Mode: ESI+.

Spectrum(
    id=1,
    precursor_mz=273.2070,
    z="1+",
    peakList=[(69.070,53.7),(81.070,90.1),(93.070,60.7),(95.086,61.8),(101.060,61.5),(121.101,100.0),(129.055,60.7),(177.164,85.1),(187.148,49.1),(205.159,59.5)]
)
Assigned ions: 177.164 C13H21+, 121.101 C9H13+, 81.070 C6H9+. Level 4: C15H28O4 | [M+H]+. Eluted at 653 s.

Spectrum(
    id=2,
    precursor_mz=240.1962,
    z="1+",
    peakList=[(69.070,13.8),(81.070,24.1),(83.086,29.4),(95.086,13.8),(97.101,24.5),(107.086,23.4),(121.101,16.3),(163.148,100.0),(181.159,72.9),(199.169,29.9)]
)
Ion formula probably C14H26NO2+. (p = 0.67). Eluted at 625 s.

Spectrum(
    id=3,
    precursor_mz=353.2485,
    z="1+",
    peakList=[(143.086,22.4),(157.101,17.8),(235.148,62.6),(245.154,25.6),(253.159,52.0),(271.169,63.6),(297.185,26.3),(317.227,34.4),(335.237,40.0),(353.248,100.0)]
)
The ion is C24H33O2+. Class: Steroids and steroid derivatives. (p = 0.99). Eluted at 574 s.

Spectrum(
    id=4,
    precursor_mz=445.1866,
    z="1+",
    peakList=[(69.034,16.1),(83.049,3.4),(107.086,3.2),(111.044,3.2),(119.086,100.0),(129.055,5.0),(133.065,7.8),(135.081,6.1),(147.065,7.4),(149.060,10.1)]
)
The ion is C24H29O8+. (p = 0.99). Eluted at 567 s.

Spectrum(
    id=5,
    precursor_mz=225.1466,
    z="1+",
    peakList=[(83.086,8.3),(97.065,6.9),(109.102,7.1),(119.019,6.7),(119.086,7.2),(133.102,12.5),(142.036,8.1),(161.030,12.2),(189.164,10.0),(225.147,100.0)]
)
Ion C11H22NaO3+, likely [M+Na]+ of C11H22O3; structure open. Class: Fatty Acyls. This ion alone may not settle the call. (p = 0.92). Eluted at 619 s.

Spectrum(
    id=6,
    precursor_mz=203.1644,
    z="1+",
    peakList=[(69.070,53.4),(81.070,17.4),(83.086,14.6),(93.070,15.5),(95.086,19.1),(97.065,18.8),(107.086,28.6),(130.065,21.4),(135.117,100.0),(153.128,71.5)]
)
Ion C11H23O3+, likely [M+H]+ of C11H22O3; structure open. Class: Fatty Acyls. (p = 0.99). Eluted at 619 s.
Ranked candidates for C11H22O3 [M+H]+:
  0.11 methyl 10-hydroxydecanoate, COC(=O)CCCCCCCCCO
  0.89 not listed

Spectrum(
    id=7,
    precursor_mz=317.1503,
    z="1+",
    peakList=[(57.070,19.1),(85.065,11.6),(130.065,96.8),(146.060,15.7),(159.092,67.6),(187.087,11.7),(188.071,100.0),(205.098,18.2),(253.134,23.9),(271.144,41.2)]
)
Assigned ions: 271.144 C16H19N2O2+, 188.071 C11H10NO2+, 159.092 C10H11N2+, 130.065 C9H8N+. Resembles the [M+H]+ spectrum of a known compound (CCC(=O)NC(Cc1c[nH]c2ccccc12)C(=O)O, m/z 261.1234); the precursor differs by +C3H4O. So [M+H]+ of C17H20N2O4. The formula is firmer than the structure. Eluted at 618 s.

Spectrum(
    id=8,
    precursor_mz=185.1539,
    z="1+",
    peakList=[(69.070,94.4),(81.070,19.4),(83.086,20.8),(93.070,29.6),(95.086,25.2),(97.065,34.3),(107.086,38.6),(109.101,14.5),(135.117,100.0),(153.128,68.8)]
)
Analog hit: 10-Hydroxydecanoic acid | O=C(O)CCCCCCCCCO | [M+H-H2O]+ | delta +14.0157 | +CH2. That gives C11H21O2+. Most simply one more CH2 (methylated form or homolog), position undetermined. Eluted at 617 s.

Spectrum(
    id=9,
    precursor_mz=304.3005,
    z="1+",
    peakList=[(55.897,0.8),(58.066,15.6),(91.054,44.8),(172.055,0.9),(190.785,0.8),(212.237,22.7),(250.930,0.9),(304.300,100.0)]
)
The ion is C21H38N+. Class: Benzene and substituted derivatives. (p = 1.00). Eluted at 623 s.

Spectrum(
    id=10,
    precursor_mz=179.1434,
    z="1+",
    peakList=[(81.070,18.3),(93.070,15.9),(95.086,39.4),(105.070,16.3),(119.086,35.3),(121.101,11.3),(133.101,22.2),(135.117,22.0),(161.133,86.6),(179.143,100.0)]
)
Main product ions: 161.133 C12H17+, 119.086 C9H11+, 95.086 C7H11+. The ion is C12H19O+. (p = 1.00). Eluted at 579 s.

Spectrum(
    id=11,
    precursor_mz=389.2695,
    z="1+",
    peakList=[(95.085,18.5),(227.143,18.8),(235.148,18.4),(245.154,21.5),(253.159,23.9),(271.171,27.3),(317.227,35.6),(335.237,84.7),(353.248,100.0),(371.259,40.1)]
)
The ion is C24H37O4+. Class: Steroids and steroid derivatives. (p = 1.00). Eluted at 574 s.

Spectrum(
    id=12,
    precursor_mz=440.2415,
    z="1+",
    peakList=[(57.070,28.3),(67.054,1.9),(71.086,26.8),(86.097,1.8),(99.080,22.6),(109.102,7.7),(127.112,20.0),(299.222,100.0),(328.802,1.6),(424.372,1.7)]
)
The ion is C19H39NO8P+. Class: Glycerophospholipids. (p = 0.99). Eluted at 617 s.

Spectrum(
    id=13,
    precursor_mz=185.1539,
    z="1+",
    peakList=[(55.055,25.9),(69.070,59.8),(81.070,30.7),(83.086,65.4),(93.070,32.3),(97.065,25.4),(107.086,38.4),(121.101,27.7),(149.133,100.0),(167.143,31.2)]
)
Assigned ions: 149.133 C11H17+, 107.086 C8H11+, 83.086 C6H11+, 69.070 C5H9+. The ion is C11H21O2+. (p = 1.00). Eluted at 571 s.

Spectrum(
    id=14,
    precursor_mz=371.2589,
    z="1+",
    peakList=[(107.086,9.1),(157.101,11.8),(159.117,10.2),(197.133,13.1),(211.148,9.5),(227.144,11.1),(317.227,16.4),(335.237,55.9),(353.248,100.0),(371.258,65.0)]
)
The ion is C24H35O3+. Class: Steroids and steroid derivatives. (p = 1.00) Co-elutes with scan 11, which gives this ion as a fragment: possibly formed in the source. Eluted at 575 s.

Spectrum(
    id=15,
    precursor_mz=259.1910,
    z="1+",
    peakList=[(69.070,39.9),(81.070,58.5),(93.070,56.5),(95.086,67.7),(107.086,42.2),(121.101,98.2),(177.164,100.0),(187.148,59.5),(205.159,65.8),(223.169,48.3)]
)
Main product ions: 205.159 C14H21O+, 177.164 C13H21+, 121.101 C9H13+, 95.086 C7H11+. Ion C14H27O4+, likely [M+H]+ of C14H26O4; structure open. (p = 0.90). Eluted at 570 s.

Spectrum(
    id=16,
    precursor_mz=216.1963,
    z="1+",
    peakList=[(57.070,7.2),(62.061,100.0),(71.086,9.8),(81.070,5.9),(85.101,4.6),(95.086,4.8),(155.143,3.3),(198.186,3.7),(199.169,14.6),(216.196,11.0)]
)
Assigned ions: 199.169 C12H23O2+, 71.086 C5H11+, 62.061 C2H8NO+, 57.070 C4H9+. The ion is C12H26NO2+. Class: Organonitrogen compounds. (p = 1.00). Eluted at 605 s.

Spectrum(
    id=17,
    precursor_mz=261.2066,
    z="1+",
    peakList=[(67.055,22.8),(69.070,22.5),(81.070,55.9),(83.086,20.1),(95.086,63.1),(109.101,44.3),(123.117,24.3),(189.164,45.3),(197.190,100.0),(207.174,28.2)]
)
Fragment formulas: 197.190 C13H25O+, 189.164 C14H21+, 95.086 C7H11+, 81.070 C6H9+. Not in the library, but it fragments like Brassylic acid (O=C(O)CCCCCCCCCCCC(=O)O) offset by +16.0313 = +CH4. That gives C14H28O4 ([M+H]+). The link is tentative. Eluted at 609 s.

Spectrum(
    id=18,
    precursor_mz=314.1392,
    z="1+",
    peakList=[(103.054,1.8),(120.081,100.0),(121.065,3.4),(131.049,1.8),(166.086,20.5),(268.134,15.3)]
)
Ion C18H20NO4+, likely [M+H]+ of C18H19NO4; structure open. Class: Carboxylic acids and derivatives. (p = 0.97). Eluted at 560 s.
Ranked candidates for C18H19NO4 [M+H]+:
  0.14 O=C(NC(Cc1ccccc1)C(=O)O)C(O)Cc1ccccc1 (in silico)
  0.05 O=C(O)C(Cc1ccccc1)NC1OC(=O)C2C3C=CC(C3)C12
  0.81 not listed

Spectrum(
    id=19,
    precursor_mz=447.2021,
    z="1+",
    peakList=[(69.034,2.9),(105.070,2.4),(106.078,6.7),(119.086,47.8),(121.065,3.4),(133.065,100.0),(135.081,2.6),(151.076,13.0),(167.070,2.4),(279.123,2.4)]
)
Ion C24H31O8+, likely [M+H]+ of C24H30O8; structure open. (p = 0.75). Eluted at 595 s.
Ranked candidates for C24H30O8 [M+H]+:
  0.13 COc1ccc(C2OC3COC(c4ccc(C)c(C)c4)OC3C(C(O)CO)O2)cc1OC
  0.09 COc1ccc(C2OCC3OC(c4ccc(C)c(C)c4)OC(C(O)CO)C3O2)cc1OC
  0.78 not listed

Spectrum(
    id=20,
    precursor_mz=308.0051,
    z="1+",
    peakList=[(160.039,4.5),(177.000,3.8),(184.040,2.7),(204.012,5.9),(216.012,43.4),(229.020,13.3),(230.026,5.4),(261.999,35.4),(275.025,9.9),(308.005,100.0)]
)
Fragments: 261.999 C12H8NO2S2+, 230.026 C12H8NO2S+, 216.012 C11H6NO2S+, 204.012 C10H6NO2S+. Ion C13H10NO4S2+, likely [M+H]+ of C13H9NO4S2; structure open. (p = 0.96). Eluted at 652 s.

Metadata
Source given for the study: 818|Bacteroides thetaiotaomicron
MS platform: Q Exactive
Method: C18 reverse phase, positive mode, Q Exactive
Extract: C18 SPE, methanol-water (1:1)
Treatment: Cheese extract
Medium: PSB
Time: 72 h
Project: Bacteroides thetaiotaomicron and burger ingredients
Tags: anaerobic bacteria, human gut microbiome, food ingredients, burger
